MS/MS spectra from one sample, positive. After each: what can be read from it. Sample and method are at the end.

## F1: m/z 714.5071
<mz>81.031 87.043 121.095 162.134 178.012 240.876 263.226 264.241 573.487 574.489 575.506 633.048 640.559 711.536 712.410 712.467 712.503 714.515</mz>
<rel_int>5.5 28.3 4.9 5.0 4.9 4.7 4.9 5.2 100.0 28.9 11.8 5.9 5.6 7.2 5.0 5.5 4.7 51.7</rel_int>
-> Fragments: 573.487 C37H65O4+, 87.043 C4H7O2+. phosphatidylethanolamine; PE 34:3; C39H72NO8P; [M+H]+. RT = 12.3 min

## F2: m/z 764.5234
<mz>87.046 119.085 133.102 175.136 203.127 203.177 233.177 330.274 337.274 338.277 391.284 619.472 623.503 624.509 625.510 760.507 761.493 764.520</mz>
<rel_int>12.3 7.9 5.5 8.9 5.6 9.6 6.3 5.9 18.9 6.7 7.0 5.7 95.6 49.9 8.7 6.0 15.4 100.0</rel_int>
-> Main product ions: 623.503 C41H67O4+, 337.274 C21H37O3+, 119.085 C9H11+. [M+H]+ of PE 38:6, C43H74NO8P (rule-based lipid annotation). RT = 12.3 min

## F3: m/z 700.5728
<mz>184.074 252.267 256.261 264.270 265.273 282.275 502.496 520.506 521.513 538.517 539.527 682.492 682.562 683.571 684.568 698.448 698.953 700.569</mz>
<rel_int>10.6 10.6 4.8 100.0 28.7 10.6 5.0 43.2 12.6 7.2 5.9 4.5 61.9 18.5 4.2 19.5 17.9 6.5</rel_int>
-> Lipid: HexCer 18:1;O2/16:0 (C40H77NO8, [M+H]+). RT = 12.3 min

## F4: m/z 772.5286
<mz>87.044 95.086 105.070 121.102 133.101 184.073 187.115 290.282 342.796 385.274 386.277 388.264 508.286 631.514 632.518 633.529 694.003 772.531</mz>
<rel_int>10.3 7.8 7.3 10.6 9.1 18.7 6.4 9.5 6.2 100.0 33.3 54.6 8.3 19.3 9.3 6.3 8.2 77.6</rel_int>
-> The ion is C45H75NO7P+. Class: Glycerophospholipids. RT = 12.4 min

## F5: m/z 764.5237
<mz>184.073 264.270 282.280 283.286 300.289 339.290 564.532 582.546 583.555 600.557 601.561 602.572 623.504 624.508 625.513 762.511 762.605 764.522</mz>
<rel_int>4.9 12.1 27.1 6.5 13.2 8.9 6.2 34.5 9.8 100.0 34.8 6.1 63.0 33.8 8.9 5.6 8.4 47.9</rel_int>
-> Fragment formulas: 623.504 C41H67O4+, 300.289 C18H38NO2+, 282.280 C18H36NO+. Lipid: PE 38:6 (C43H74NO8P, [M+H]+). Sum composition; the individual chains are not resolved. RT = 12.4 min

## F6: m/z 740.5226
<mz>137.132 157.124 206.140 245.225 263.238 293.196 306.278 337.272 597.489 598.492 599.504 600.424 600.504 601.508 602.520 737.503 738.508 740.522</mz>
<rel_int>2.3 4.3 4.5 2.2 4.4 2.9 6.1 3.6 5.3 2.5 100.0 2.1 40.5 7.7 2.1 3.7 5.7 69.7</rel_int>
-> phosphatidylethanolamine; PE 36:4; C41H74NO8P; [M+H]+. RT = 12.5 min

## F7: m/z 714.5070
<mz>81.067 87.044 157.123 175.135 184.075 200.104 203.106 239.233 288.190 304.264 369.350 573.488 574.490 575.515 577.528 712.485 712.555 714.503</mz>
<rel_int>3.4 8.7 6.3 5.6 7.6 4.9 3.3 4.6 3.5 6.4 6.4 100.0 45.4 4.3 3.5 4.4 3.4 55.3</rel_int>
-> The ion is C39H73NO8P+. RT = 12.6 min

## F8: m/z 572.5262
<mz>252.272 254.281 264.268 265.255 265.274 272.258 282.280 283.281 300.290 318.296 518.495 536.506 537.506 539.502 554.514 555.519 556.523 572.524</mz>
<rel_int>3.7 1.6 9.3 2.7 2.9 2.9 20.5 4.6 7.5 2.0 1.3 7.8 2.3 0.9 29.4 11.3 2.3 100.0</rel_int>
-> C34H70NO5+; most likely C34H69NO5 as [M+H]+. No structure assigned. RT = 12.6 min

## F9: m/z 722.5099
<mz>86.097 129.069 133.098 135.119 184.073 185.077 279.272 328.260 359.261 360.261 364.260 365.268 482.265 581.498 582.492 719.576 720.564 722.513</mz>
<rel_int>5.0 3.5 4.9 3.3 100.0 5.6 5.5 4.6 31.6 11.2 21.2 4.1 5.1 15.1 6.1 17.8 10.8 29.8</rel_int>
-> The ion is C41H73NO7P+. RT = 12.7 min

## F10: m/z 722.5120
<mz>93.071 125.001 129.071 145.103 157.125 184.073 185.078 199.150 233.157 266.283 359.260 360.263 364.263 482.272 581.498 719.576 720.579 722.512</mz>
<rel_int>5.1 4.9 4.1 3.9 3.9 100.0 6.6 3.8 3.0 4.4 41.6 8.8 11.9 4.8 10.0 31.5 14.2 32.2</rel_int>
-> The ion is C41H73NO7P+. RT = 12.7 min

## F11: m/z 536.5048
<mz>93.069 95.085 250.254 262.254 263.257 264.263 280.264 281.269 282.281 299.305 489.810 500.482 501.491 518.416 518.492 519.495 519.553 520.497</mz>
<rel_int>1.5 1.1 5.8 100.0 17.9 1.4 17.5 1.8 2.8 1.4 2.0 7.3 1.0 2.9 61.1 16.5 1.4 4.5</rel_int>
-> C34H66NO3+; most likely C34H65NO3 as [M+H]+. No structure assigned. Class: Sphingolipids. RT = 12.9 min

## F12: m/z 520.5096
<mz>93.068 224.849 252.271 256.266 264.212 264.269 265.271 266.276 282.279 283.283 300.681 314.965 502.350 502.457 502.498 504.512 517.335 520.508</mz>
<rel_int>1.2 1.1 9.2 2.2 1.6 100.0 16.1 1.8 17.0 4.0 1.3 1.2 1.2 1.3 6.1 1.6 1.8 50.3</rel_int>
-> The ion is C34H66NO2+. Class: Sphingolipids. RT = 13.6 min

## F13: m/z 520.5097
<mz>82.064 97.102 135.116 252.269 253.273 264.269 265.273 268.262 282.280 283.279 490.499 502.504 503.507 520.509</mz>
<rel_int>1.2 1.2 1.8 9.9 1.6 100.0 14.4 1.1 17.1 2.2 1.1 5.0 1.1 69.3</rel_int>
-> Assigned ions: 282.280 C18H36NO+, 264.269 C18H34N+, 252.269 C17H34N+. The ion is C34H66NO2+. RT = 13.6 min

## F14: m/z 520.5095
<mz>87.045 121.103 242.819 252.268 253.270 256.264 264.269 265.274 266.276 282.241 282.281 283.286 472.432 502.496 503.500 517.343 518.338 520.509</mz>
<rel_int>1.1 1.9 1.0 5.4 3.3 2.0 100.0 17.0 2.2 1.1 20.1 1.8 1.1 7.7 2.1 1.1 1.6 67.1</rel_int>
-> Lipid: Cer 18:1;O2/16:0 (C34H67NO3, [M+H-H2O]+). RT = 13.7 min

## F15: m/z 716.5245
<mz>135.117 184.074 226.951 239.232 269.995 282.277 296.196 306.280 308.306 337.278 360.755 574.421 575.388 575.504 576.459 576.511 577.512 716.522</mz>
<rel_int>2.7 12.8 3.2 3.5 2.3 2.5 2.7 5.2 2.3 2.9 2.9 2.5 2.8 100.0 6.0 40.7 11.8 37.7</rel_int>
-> The ion is C39H75NO8P+. Class: Glycerophospholipids. RT = 14.6 min

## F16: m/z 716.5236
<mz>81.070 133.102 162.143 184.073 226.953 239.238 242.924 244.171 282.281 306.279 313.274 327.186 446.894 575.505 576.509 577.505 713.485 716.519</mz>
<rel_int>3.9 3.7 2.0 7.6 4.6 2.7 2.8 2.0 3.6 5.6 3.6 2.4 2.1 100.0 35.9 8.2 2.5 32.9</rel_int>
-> The ion is C39H75NO8P+. Class: Glycerophospholipids. RT = 14.6 min

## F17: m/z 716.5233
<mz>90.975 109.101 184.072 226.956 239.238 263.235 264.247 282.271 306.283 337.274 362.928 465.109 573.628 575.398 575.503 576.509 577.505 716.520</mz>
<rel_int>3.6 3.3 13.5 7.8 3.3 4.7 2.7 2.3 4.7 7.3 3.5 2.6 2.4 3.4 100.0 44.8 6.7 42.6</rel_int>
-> Assigned ions: 576.509 C33H71NO4P+, 575.503 C37H67O4+. The ion is C39H75NO8P+. Class: Glycerophospholipids. RT = 14.6 min

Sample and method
Sample origin: Mus musculus
Mass spectrometer: Bruker impact HD (Q-TOF)
Study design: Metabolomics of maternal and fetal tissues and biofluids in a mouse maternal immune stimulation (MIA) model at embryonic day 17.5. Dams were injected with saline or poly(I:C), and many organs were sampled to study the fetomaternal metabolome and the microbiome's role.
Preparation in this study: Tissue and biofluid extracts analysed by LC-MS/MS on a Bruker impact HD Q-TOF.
This injection: time: embryonic day 17.5; treatment: saline (vehicle control); material: maternal small intestine
Data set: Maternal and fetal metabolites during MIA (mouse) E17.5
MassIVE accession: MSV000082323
